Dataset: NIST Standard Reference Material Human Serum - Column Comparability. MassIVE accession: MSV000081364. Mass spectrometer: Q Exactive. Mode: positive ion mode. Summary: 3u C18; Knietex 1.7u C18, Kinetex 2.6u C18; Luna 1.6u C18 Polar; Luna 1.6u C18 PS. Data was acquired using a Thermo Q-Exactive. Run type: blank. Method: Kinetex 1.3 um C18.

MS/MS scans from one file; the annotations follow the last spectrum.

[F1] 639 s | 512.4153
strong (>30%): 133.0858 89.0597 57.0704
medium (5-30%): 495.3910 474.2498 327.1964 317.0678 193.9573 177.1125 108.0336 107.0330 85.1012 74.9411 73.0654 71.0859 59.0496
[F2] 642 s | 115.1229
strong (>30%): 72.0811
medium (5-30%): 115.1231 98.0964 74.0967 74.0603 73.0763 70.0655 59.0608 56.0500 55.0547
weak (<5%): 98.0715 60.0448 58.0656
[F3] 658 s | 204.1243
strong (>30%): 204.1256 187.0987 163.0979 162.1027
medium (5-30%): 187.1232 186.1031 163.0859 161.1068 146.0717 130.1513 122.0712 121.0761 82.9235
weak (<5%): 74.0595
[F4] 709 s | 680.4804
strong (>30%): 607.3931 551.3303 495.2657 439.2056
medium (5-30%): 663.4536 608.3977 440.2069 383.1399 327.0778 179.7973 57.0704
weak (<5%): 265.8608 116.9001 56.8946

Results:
F1 (512.4153): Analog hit: Polidocanol | CCCCCCCCCCCCOCCOCCOCCOCCOCCOCCOCCOCCOCCO | [M+NH4]+ | delta -88.0524 | -C4H8O2. That gives C26H54O8 ([M+NH4]+). The link is tentative.
F2 (115.1229): C6H15N2+; most likely C6H14N2 as [M+H]+. No structure assigned.
F3 (204.1243): Ion formula C10H14N5+; adduct and structure open.
F4 (680.4804): [M+NH4]+ of C42H63O4P: Tris(2,4-di-tert-butylphenyl)phosphate, CC(C)(C)c1ccc(OP(=O)(Oc2ccc(C(C)(C)C)cc2C(C)(C)C)Oc2ccc(C(C)(C)C)cc2C(C)(C)C)c(C(C)(C)C)c1, or an isomer much like it. Class: Organic phosphoric acids and derivatives.
Candidates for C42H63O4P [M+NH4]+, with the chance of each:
- Tris(2,4-di-tert-butylphenyl)phosphate, CC(C)(C)c1ccc(OP(=O)(Oc2ccc(C(C)(C)C)cc2C(C)(C)C)Oc2ccc(C(C)(C)C)cc2C(C)(C)C)c(C(C)(C)C)c1: 0.42
- other: 0.58
